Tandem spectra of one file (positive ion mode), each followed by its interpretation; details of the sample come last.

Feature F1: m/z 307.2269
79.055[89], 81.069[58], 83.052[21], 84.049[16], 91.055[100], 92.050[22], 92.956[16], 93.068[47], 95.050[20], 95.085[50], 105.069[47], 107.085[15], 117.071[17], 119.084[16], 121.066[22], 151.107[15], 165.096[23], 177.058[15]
Composition C19H31O3+; not identified further. Retention 230 s.
Peak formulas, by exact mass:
- 79.055 C6H7+
- 81.069 C6H9+
- 91.055 C7H7+
- 95.050 C6H7O+
- 95.085 C7H11+
- 105.069 C8H9+
- 107.085 C8H11+
- 117.071 C9H9+
- 121.066 C8H9O+
Possible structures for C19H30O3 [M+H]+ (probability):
- Oxandrolone, CC12COC(=O)CC1CCC1C2CCC2(C)C1CCC2(C)O, p=0.10
- something else, p=0.90

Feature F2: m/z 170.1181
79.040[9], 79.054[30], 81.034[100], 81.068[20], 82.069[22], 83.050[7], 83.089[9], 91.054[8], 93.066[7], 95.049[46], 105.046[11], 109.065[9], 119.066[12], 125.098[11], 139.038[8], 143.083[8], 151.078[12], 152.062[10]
Composition C9H16NO2+; not identified further. Retention 149 s.
Peak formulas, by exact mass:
- 79.054 C6H7+
- 81.034 C5H5O+
- 83.050 C5H7O+
- 91.054 C7H7+
- 95.049 C6H7O+
- 109.065 C7H9O+

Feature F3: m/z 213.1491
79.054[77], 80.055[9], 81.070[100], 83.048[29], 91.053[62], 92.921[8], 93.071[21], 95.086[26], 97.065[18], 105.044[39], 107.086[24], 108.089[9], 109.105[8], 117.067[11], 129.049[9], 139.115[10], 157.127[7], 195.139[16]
Composition C12H21O3+; not identified further. Retention 197 s.
Peak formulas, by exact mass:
- 79.054 C6H7+
- 81.070 C6H9+
- 83.048 C5H7O+
- 91.053 C7H7+
- 93.071 C7H9+
- 95.086 C7H11+
- 97.065 C6H9O+
- 107.086 C8H11+
- 195.139 C12H19O2+

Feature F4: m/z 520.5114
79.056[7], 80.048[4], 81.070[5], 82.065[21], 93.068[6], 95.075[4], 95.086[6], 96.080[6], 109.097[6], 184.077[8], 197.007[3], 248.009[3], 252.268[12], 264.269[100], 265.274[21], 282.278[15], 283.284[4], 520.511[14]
Cer 18:1;O2/16:0, C34H67NO3, [M+H-H2O]+; ceramide by its class-specific fragments. Retention 315 s.
Peak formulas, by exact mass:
- 79.056 C6H7+
- 81.070 C6H9+
- 82.065 C5H8N+
- 95.086 C7H11+
- 96.080 C6H10N+
- 252.268 C17H34N+
- 264.269 C18H34N+
- 282.278 C18H36NO+
- 520.511 precursor

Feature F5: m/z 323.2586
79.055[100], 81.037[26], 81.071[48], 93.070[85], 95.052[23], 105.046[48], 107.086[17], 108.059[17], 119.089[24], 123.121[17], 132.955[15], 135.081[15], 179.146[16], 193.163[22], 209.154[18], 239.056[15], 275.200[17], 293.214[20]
Composition C20H35O3+; not identified further. Retention 231 s.
Peak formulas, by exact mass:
- 79.055 C6H7+
- 81.071 C6H9+
- 93.070 C7H9+
- 107.086 C8H11+
- 135.081 C9H11O+
- 209.154 C13H21O2+
- 275.200 C18H27O2+

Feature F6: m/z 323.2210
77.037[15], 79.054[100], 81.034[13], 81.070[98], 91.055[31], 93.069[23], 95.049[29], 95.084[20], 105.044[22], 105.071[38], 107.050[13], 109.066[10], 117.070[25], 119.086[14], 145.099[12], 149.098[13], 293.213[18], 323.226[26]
Composition C19H31O4+; not identified further. Retention 191 s.
Peak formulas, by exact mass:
- 77.037 C6H5+
- 79.054 C6H7+
- 81.034 C5H5O+
- 81.070 C6H9+
- 91.055 C7H7+
- 93.069 C7H9+
- 95.049 C6H7O+
- 105.071 C8H9+
- 107.050 C7H7O+
- 109.066 C7H9O+
- 117.070 C9H9+
- 119.086 C9H11+
- 293.213 C18H29O3+
- 323.226 precursor

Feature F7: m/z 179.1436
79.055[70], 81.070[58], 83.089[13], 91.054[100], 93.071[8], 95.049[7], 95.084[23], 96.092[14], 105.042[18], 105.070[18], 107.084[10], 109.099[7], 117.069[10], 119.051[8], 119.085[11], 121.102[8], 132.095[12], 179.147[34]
Composition C12H19O+; not identified further. Retention 214 s.
Peak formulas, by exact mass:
- 79.055 C6H7+
- 81.070 C6H9+
- 91.054 C7H7+
- 93.071 C7H9+
- 95.049 C6H7O+
- 95.084 C7H11+
- 105.070 C8H9+
- 117.069 C9H9+
- 119.085 C9H11+
- 121.102 C9H13+

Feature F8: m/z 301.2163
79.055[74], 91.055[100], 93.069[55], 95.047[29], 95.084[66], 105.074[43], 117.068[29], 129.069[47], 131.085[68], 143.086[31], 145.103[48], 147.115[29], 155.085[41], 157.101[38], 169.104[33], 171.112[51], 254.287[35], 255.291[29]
Composition C20H29O2+; not identified further. Retention 201 s.
Peak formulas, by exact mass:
- 79.055 C6H7+
- 91.055 C7H7+
- 93.069 C7H9+
- 95.084 C7H11+
- 129.069 C10H9+
- 131.085 C10H11+
- 143.086 C11H11+
- 145.103 C11H13+
- 147.115 C11H15+
- 155.085 C12H11+
- 157.101 C12H13+

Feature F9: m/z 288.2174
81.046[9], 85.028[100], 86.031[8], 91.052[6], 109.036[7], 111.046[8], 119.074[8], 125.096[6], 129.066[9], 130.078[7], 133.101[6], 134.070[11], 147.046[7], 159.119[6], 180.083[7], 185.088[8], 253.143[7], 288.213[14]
Composition C15H30NO4+; not identified further. Class: Fatty Acyls. Retention 161 s.
Peak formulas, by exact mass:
- 85.028 C4H5O2+
- 111.046 C6H7O2+
- 125.096 C8H13O+
- 133.101 C10H13+

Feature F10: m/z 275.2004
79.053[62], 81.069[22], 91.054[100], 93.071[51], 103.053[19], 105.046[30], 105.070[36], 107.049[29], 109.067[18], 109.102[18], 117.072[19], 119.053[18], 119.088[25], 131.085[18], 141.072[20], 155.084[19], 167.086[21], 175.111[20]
Composition C18H27O2+; not identified further. Retention 187 s.
Peak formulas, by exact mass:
- 79.053 C6H7+
- 81.069 C6H9+
- 91.054 C7H7+
- 93.071 C7H9+
- 103.053 C8H7+
- 105.070 C8H9+
- 107.049 C7H7O+
- 109.102 C8H13+
- 117.072 C9H9+
- 131.085 C10H11+
- 175.111 C12H15O+
Possible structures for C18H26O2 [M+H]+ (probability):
- Nandrolone, CC12CCC3C4CCC(=O)C=C4CCC3C1CCC2O, p=0.29
- CC12CC3CCC4=CC(=O)CCC4C3CC1CCC2O, p=0.03
- something else, p=0.68

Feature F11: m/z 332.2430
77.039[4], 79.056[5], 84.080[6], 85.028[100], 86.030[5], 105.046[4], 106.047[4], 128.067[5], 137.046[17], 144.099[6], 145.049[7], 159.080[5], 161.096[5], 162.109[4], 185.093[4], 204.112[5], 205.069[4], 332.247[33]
Composition C17H34NO5+; not identified further. Retention 162 s.
Peak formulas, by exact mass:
- 77.039 C6H5+
- 79.056 C6H7+
- 84.080 C5H10N+
- 85.028 C4H5O2+
- 137.046 C4H9O5+
- 145.049 C6H9O4+
- 159.080 C11H11O+
- 161.096 C11H13O+
- 332.247 precursor

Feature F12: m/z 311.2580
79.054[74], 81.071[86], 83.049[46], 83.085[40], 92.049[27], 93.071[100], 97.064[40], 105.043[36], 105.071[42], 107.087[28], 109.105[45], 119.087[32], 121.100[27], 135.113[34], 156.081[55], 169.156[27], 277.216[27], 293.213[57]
Composition C19H35O3+; not identified further. Retention 245 s.
Peak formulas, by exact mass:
- 79.054 C6H7+
- 81.071 C6H9+
- 83.049 C5H7O+
- 83.085 C6H11+
- 93.071 C7H9+
- 97.064 C6H9O+
- 105.071 C8H9+
- 107.087 C8H11+
- 119.087 C9H11+
- 121.100 C9H13+
- 277.216 C18H29O2+

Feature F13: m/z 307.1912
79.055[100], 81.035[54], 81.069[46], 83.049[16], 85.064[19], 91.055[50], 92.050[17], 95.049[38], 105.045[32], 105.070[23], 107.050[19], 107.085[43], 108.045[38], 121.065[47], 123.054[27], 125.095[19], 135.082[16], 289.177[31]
Composition C18H27O4+; not identified further. Retention 184 s.
Peak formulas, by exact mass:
- 79.055 C6H7+
- 81.069 C6H9+
- 83.049 C5H7O+
- 85.064 C5H9O+
- 91.055 C7H7+
- 95.049 C6H7O+
- 105.070 C8H9+
- 107.050 C7H7O+
- 107.085 C8H11+
- 121.065 C8H9O+
- 125.095 C8H13O+
- 135.082 C9H11O+
- 289.177 C18H25O3+

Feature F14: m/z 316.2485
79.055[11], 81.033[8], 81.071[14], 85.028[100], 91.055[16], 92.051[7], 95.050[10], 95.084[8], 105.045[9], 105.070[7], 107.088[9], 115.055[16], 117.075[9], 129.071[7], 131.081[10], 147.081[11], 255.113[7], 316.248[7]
Composition C17H34NO4+; not identified further. Class: Fatty Acyls. Retention 171 s.
Peak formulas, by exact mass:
- 79.055 C6H7+
- 81.033 C5H5O+
- 81.071 C6H9+
- 85.028 C4H5O2+
- 91.055 C7H7+
- 92.051 C6H6N+
- 95.050 C6H7O+
- 95.084 C7H11+
- 105.070 C8H9+
- 115.055 C9H7+
- 129.071 C10H9+
- 147.081 C10H11O+
- 316.248 precursor

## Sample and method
Organism or sample type: Mus musculus
Instrument: maXis
Study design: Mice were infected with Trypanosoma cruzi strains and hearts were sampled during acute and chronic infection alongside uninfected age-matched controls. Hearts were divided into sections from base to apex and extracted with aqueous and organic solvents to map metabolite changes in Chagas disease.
Health: uninfected control
Material: heart tissue
Title: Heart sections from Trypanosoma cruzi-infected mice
